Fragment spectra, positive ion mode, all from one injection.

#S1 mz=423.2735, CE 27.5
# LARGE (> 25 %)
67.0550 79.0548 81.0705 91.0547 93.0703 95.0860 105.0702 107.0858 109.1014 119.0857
Composition C24H39O6+; not identified further. (p = 0.99).
Peak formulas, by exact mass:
- 67.0550 C5H7+
- 79.0548 C6H7+
- 81.0705 C6H9+
- 91.0547 C7H7+
- 93.0703 C7H9+
- 95.0860 C7H11+
- 105.0702 C8H9+
- 107.0858 C8H11+
- 109.1014 C8H13+
- 119.0857 C9H11+

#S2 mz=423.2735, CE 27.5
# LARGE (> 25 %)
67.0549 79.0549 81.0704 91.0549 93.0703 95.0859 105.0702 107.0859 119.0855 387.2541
Composition C24H39O6+; not identified further. (p = 0.99).
Peak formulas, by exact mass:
- 67.0549 C5H7+
- 79.0549 C6H7+
- 81.0704 C6H9+
- 91.0549 C7H7+
- 93.0703 C7H9+
- 95.0859 C7H11+
- 105.0702 C8H9+
- 107.0859 C8H11+
- 119.0855 C9H11+
- 387.2541 C24H35O4+ (loss of 2 H2O)

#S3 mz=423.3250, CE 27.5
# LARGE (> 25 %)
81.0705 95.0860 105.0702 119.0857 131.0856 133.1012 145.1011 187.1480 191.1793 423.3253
Level 3: related to the [M+H-H2O]+ ion of Ursolic acid, CC1CCC2(C(=O)O)CCC3(C)C(=CCC4C5(C)CCC(O)C(C)(C)C5CCC43C)C2C1C, with -CH4 (-16.0313 Da). That gives C29H43O2+. The link is tentative.
Peak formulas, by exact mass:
- 81.0705 C6H9+
- 95.0860 C7H11+
- 105.0702 C8H9+
- 119.0857 C9H11+
- 131.0856 C10H11+
- 133.1012 C10H13+
- 145.1011 C11H13+
- 187.1480 C14H19+
- 191.1793 C14H23+
- 423.3253 C29H43O2+ (precursor)

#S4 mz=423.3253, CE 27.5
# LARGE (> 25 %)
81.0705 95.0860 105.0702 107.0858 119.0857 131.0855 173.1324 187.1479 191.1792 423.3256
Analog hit: Ursolic acid | CC1CCC2(C(=O)O)CCC3(C)C(=CCC4C5(C)CCC(O)C(C)(C)C5CCC43C)C2C1C | [M+H-H2O]+ | delta -16.0313 | -CH4. That gives C29H43O2+. The scaffold is a hypothesis.
Peak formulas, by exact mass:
- 81.0705 C6H9+
- 95.0860 C7H11+
- 105.0702 C8H9+
- 107.0858 C8H11+
- 119.0857 C9H11+
- 131.0855 C10H11+
- 173.1324 C13H17+
- 187.1479 C14H19+
- 191.1792 C14H23+
- 423.3256 C29H43O2+ (precursor)

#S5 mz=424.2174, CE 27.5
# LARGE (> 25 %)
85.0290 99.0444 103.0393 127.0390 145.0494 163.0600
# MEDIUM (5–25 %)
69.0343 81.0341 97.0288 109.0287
C18H34NO10+; most likely C18H30O10 as [M+NH4]+. No structure assigned. (p = 0.98).
Peak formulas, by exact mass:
- 69.0343 C4H5O+
- 81.0341 C5H5O+
- 85.0290 C4H5O2+
- 97.0288 C5H5O2+
- 99.0444 C5H7O2+
- 103.0393 C4H7O3+
- 109.0287 C6H5O2+
- 127.0390 C6H7O3+
- 145.0494 C6H9O4+
- 163.0600 C6H11O5+
Possible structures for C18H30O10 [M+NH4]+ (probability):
- CCC=CCCOC1OC(COC(=O)CC(C)(O)CC(=O)O)C(O)C(O)C1O (in silico), p=0.16
- other, p=0.84

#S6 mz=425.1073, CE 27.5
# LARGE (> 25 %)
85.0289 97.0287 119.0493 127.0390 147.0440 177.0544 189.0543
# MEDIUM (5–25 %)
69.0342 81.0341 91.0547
Formula C19H20O11 ([M+H]+), rings plus double bonds: 10. No structure assigned.
Peak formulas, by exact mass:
- 69.0342 C4H5O+
- 81.0341 C5H5O+
- 85.0289 C4H5O2+
- 91.0547 C7H7+
- 97.0287 C5H5O2+
- 119.0493 C8H7O+
- 127.0390 C6H7O3+
- 147.0440 C9H7O2+
- 177.0544 C10H9O3+
- 189.0543 C11H9O3+

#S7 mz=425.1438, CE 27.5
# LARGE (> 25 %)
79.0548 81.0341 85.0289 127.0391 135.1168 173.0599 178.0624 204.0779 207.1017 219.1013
Ion formula probably C20H25O10+. (p = 0.88).
Peak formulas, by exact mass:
- 79.0548 C6H7+
- 81.0341 C5H5O+
- 85.0289 C4H5O2+
- 127.0391 C6H7O3+
- 135.1168 C10H15+
- 173.0599 C11H9O2+
- 178.0624 C10H10O3+•
- 204.0779 C12H12O3+•
- 207.1017 C12H15O3+
- 219.1013 C13H15O3+

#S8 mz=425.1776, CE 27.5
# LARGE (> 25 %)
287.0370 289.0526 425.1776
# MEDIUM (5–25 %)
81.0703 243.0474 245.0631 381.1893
C19H30NaO9+; most likely C19H30O9 as [M+Na]+. No structure assigned. (p = 0.97).
Peak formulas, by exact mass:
- 81.0703 C6H9+
- 243.0474 C8H12NaO7+
- 245.0631 C8H14NaO7+
- 287.0370 C9H12NaO9+
- 289.0526 C9H14NaO9+
- 381.1893 C18H30NaO7+ (loss of CO2)
- 425.1776 C19H30NaO9+ (precursor)
Possible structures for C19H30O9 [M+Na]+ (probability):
- C=CC(C)(CCC=C(C)C)OC1OC(COC(=O)CC(=O)O)C(O)C(O)C1O, p=0.49
- CC(C)=CCCC(C)=CCOC1OC(COC(=O)CC(=O)O)C(O)C(O)C1O, p=0.18
- other, p=0.33

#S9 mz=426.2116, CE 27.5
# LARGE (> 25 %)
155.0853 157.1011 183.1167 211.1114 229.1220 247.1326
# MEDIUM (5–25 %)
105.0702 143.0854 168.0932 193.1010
Level 3: related to the [M+NH4]+ ion of Cnicin, C=C(C(=O)OC1CC(C)=CCCC(CO)=CC2OC(=O)C(=C)C21)C(O)CO, with +CH2O (+30.0106 Da). Likely C21H28O8, observed as [M+NH4]+. The link is tentative.
Peak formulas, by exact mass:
- 105.0702 C8H9+
- 143.0854 C11H11+
- 155.0853 C12H11+
- 157.1011 C12H13+
- 168.0932 C13H12+•
- 183.1167 C14H15+
- 211.1114 C15H15O+
- 229.1220 C15H17O2+
- 247.1326 C15H19O3+

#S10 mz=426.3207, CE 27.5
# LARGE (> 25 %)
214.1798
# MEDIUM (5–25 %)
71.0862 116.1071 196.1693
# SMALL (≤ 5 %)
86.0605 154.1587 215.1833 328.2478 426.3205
Ion formula probably C24H44NO5+. (p = 0.78).
Peak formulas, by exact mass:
- 71.0862 C5H11+
- 116.1071 C6H14NO+
- 196.1693 C12H22NO+
- 214.1798 C12H24NO2+
- 426.3205 C24H44NO5+ (precursor)

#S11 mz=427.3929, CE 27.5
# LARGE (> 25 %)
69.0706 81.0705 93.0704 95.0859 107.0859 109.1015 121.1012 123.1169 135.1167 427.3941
C30H51O+; most likely C30H50O as [M+H]+. No structure assigned. (p = 0.93).
Peak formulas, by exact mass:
- 69.0706 C5H9+
- 81.0705 C6H9+
- 93.0704 C7H9+
- 95.0859 C7H11+
- 107.0859 C8H11+
- 109.1015 C8H13+
- 121.1012 C9H13+
- 123.1169 C9H15+
- 135.1167 C10H15+
- 427.3941 C30H51O+ (precursor)
Possible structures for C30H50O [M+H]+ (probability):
- Friedelin, CC1C(=O)CCC2C1(C)CCC1C2(C)CCC2(C)C3CC(C)(C)CCC3(C)CCC12C, p=0.48
- Germanicol, CC1(C)C=C2C3CCC4C5(C)CCC(O)C(C)(C)C5CCC4(C)C3(C)CCC2(C)CC1, p=0.08
- CC1C(=O)CCC2C1(C)CCC1(C)C3(C)CCC4(C)CCC(C)(C)CC4C3CCC21C, p=0.05
- CC1CC(C)(C)CC2C1CCC1(C)C3CCC4(C)C(C)C(=O)CCC4C3(C)CCC21C, p=0.03
- other, p=0.36

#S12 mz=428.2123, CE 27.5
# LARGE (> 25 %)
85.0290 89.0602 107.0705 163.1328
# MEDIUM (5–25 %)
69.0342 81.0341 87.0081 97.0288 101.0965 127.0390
C17H34NO11+; most likely C17H30O11 as [M+NH4]+. No structure assigned. (p = 0.97).
Peak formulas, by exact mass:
- 69.0342 C4H5O+
- 81.0341 C5H5O+
- 85.0290 C4H5O2+
- 87.0081 C3H3O3+
- 89.0602 C4H9O2+
- 97.0288 C5H5O2+
- 101.0965 C6H13O+
- 107.0705 C4H11O3+
- 127.0390 C6H7O3+
- 163.1328 C8H19O3+
Possible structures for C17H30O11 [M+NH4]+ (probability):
- CCCCOCCOCCOC1OC(COC(=O)CC(=O)O)C(O)C(O)C1O (in silico), p=0.22
- other, p=0.78

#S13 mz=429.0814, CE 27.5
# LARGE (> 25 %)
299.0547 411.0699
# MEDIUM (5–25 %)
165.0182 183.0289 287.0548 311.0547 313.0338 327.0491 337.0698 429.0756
C21H17O10+; most likely C21H16O10 as [M+H]+. No structure assigned. (p = 0.92).
Peak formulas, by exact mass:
- 165.0182 C8H5O4+
- 183.0289 C8H7O5+
- 287.0548 C15H11O6+
- 299.0547 C16H11O6+
- 311.0547 C17H11O6+
- 313.0338 C16H9O7+

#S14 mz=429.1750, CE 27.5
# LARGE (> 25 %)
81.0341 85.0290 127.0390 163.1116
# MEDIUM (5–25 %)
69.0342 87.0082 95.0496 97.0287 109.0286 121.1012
C20H29O10+; most likely C20H28O10 as [M+H]+. No structure assigned. (p = 0.93).
Peak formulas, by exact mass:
- 69.0342 C4H5O+
- 81.0341 C5H5O+
- 85.0290 C4H5O2+
- 87.0082 C3H3O3+
- 95.0496 C6H7O+
- 97.0287 C5H5O2+
- 109.0286 C6H5O2+
- 121.1012 C9H13+
- 127.0390 C6H7O3+
- 163.1116 C11H15O+

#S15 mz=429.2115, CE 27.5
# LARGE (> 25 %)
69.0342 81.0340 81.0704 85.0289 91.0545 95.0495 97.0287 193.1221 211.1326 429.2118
Composition C21H33O9+; not identified further. (p = 0.99).
Peak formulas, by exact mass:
- 69.0342 C4H5O+
- 81.0340 C5H5O+
- 81.0704 C6H9+
- 85.0289 C4H5O2+
- 91.0545 C7H7+
- 95.0495 C6H7O+
- 97.0287 C5H5O2+
- 193.1221 C12H17O2+
- 211.1326 C12H19O3+
- 429.2118 C21H33O9+ (precursor)

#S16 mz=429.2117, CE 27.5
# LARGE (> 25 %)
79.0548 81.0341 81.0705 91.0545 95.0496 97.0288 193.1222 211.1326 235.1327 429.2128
Composition C21H33O9+; not identified further. (p = 0.96).
Peak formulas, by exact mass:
- 79.0548 C6H7+
- 81.0341 C5H5O+
- 81.0705 C6H9+
- 91.0545 C7H7+
- 95.0496 C6H7O+
- 97.0288 C5H5O2+
- 193.1222 C12H17O2+
- 211.1326 C12H19O3+
- 235.1327 C14H19O3+
- 429.2128 C21H33O9+ (precursor)

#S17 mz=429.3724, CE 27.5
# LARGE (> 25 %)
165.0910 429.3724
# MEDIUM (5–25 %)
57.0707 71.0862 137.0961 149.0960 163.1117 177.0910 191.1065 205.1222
Composition C29H49O2+; not identified further. (p = 0.99).
Peak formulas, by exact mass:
- 57.0707 C4H9+
- 71.0862 C5H11+
- 137.0961 C9H13O+
- 149.0960 C10H13O+
- 163.1117 C11H15O+
- 165.0910 C10H13O2+
- 177.0910 C11H13O2+
- 191.1065 C12H15O2+
- 205.1222 C13H17O2+
- 429.3724 C29H49O2+ (precursor)

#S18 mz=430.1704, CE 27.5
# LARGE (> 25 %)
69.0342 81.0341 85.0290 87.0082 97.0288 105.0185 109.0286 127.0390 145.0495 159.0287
C19H28NO10+; most likely C19H24O10 as [M+NH4]+. No structure assigned. (p = 0.97).
Peak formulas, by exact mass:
- 69.0342 C4H5O+
- 81.0341 C5H5O+
- 85.0290 C4H5O2+
- 87.0082 C3H3O3+
- 97.0288 C5H5O2+
- 105.0185 C3H5O4+
- 109.0286 C6H5O2+
- 127.0390 C6H7O3+
- 145.0495 C6H9O4+
- 159.0287 C6H7O5+
Possible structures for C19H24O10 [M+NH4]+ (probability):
- C=CCc1ccc(OC2OC(COC(=O)CC(=O)O)C(O)C(O)C2O)c(OC)c1, p=0.26
- other, p=0.74

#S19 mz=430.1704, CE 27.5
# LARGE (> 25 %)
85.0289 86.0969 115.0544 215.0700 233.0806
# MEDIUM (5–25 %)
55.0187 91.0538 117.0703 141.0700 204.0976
Composition C19H28NO10+; not identified further. (p = 0.98).
Peak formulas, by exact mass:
- 55.0187 C3H3O+
- 85.0289 C4H5O2+
- 91.0538 C7H7+
- 115.0544 C9H7+
- 117.0703 C9H9+
- 141.0700 C11H9+
- 215.0700 C13H11O3+
- 233.0806 C13H13O4+

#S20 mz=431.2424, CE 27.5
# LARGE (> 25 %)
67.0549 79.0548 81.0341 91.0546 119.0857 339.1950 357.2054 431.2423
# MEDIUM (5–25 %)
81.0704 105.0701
Composition C25H35O6+; not identified further. (p = 0.99).
Peak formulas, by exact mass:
- 67.0549 C5H7+
- 79.0548 C6H7+
- 81.0341 C5H5O+
- 81.0704 C6H9+
- 91.0546 C7H7+
- 105.0701 C8H9+
- 119.0857 C9H11+
- 339.1950 C22H27O3+ (loss of C3H8O3)
- 431.2423 C25H35O6+ (precursor)

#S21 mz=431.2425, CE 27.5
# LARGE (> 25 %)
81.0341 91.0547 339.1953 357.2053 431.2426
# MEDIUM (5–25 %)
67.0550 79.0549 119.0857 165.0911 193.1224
Composition C25H35O6+; not identified further. (p = 0.99).
Peak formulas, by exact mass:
- 67.0550 C5H7+
- 79.0549 C6H7+
- 81.0341 C5H5O+
- 91.0547 C7H7+
- 119.0857 C9H11+
- 165.0911 C10H13O2+
- 193.1224 C12H17O2+
- 339.1953 C22H27O3+ (loss of C3H8O3)
- 431.2426 C25H35O6+ (precursor)

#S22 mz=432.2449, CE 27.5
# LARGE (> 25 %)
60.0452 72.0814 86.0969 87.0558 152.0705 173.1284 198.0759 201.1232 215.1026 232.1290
C18H34N5O7+; most likely C18H33N5O7 as [M+H]+. No structure assigned. (p = 0.98).
Peak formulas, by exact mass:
- 60.0452 C2H6NO+
- 72.0814 C4H10N+
- 86.0969 C5H12N+
- 87.0558 C3H7N2O+
- 152.0705 C8H10NO2+
- 173.1284 C8H17N2O2+
- 198.0759 C9H12NO4+
- 201.1232 C9H17N2O3+
- 215.1026 C9H15N2O4+
- 232.1290 C9H18N3O4+
Possible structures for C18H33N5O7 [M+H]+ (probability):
- CC(C)CC(NC(=O)C(N)CO)C(=O)NC(CC(N)=O)C(=O)NC(C(=O)O)C(C)C (in silico), p=0.09
- CCC(C)C(NC(=O)C(N)CO)C(=O)NC(CC(N)=O)C(=O)NC(C(=O)O)C(C)C (in silico), p=0.03
- other, p=0.88

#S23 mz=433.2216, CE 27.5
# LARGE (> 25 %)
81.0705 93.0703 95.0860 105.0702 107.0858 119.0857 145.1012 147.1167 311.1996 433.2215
Composition C24H33O7+; not identified further. (p = 0.99).
Peak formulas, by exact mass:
- 81.0705 C6H9+
- 93.0703 C7H9+
- 95.0860 C7H11+
- 105.0702 C8H9+
- 107.0858 C8H11+
- 119.0857 C9H11+
- 145.1012 C11H13+
- 147.1167 C11H15+
- 433.2215 C24H33O7+ (precursor)

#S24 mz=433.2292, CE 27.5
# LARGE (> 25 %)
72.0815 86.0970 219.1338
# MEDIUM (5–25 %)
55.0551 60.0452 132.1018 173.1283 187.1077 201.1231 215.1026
C18H33N4O8+; most likely C18H32N4O8 as [M+H]+. No structure assigned. (p = 1.00).
Peak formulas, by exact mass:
- 55.0551 C4H7+
- 60.0452 C2H6NO+
- 72.0815 C4H10N+
- 86.0970 C5H12N+
- 132.1018 C6H14NO2+
- 173.1283 C8H17N2O2+
- 187.1077 C8H15N2O3+
- 201.1231 C9H17N2O3+
- 215.1026 C9H15N2O4+
- 219.1338 C9H19N2O4+
Possible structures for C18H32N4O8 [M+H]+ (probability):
- CC(C)CC(NC(=O)C(CO)NC(=O)C(CC(=O)O)NC(=O)C(N)C(C)C)C(=O)O (in silico), p=0.08
- CCC(C)C(NC(=O)C(CO)NC(=O)C(CC(=O)O)NC(=O)C(N)C(C)C)C(=O)O (in silico), p=0.04
- other, p=0.88

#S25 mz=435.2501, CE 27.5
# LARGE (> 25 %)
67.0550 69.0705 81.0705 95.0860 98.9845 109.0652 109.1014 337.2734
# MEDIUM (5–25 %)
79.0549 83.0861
C21H40O7P+; most likely C21H39O7P as [M+H]+. No structure assigned. (p = 0.92).
Peak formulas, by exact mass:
- 67.0550 C5H7+
- 69.0705 C5H9+
- 79.0549 C6H7+
- 81.0705 C6H9+
- 83.0861 C6H11+
- 95.0860 C7H11+
- 98.9845 H4O4P+
- 109.0652 C7H9O+
- 109.1014 C8H13+
- 337.2734 C21H37O3+ (loss of H3PO4)

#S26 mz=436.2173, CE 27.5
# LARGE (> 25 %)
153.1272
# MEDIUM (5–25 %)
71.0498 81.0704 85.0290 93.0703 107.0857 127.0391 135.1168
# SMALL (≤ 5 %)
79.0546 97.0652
C19H34NO10+; most likely C19H30O10 as [M+NH4]+. No structure assigned. (p = 0.99).
Peak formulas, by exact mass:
- 71.0498 C4H7O+
- 79.0546 C6H7+
- 81.0704 C6H9+
- 85.0290 C4H5O2+
- 93.0703 C7H9+
- 97.0652 C6H9O+
- 107.0857 C8H11+
- 127.0391 C6H7O3+
- 135.1168 C10H15+
- 153.1272 C10H17O+

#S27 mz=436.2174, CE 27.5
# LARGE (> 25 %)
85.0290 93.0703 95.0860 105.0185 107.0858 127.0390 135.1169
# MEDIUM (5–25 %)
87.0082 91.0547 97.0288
Composition C19H34NO10+; not identified further. (p = 1.00).
Peak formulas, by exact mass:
- 85.0290 C4H5O2+
- 87.0082 C3H3O3+
- 91.0547 C7H7+
- 93.0703 C7H9+
- 95.0860 C7H11+
- 97.0288 C5H5O2+
- 105.0185 C3H5O4+
- 107.0858 C8H11+
- 127.0390 C6H7O3+
- 135.1169 C10H15+

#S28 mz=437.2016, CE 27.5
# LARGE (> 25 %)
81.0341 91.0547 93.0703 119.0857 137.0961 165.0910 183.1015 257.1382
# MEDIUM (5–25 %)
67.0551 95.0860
Ion C19H33O11+; neutral C19H32O11, RDBE 4; structure open.
Peak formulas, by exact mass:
- 67.0551 C5H7+
- 81.0341 C5H5O+
- 91.0547 C7H7+
- 93.0703 C7H9+
- 95.0860 C7H11+
- 119.0857 C9H11+
- 137.0961 C9H13O+
- 165.0910 C10H13O2+
- 183.1015 C10H15O3+
- 257.1382 C13H21O5+

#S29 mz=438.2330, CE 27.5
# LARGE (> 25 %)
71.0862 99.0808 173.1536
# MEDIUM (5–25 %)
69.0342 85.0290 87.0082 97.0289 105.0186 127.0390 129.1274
C19H36NO10+; most likely C19H32O10 as [M+NH4]+. No structure assigned. (p = 0.98).
Peak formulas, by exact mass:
- 69.0342 C4H5O+
- 71.0862 C5H11+
- 85.0290 C4H5O2+
- 87.0082 C3H3O3+
- 97.0289 C5H5O2+
- 99.0808 C6H11O+
- 105.0186 C3H5O4+
- 127.0390 C6H7O3+
- 129.1274 C8H17O+
- 173.1536 C10H21O2+

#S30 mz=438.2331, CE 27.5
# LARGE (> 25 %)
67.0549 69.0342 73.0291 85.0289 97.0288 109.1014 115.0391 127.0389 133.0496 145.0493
C19H36NO10+; most likely C19H32O10 as [M+NH4]+. No structure assigned. (p = 0.98).
Peak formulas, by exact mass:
- 67.0549 C5H7+
- 69.0342 C4H5O+
- 73.0291 C3H5O2+
- 85.0289 C4H5O2+
- 97.0288 C5H5O2+
- 109.1014 C8H13+
- 115.0391 C5H7O3+
- 127.0389 C6H7O3+
- 133.0496 C5H9O4+
- 145.0493 C6H9O4+
Possible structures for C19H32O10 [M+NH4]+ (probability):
- C=CC(CCC=CC)OC1OC(COC2OCC(O)C(O)C2O)C(O)C(O)C1O (in silico), p=0.13
- other, p=0.87

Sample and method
Source given for the study: Oenanthe javanica
Instrument: Q Exactive
Title: Reference metabolome of Oenanthe javanica, several tissues, redundant spectra removed
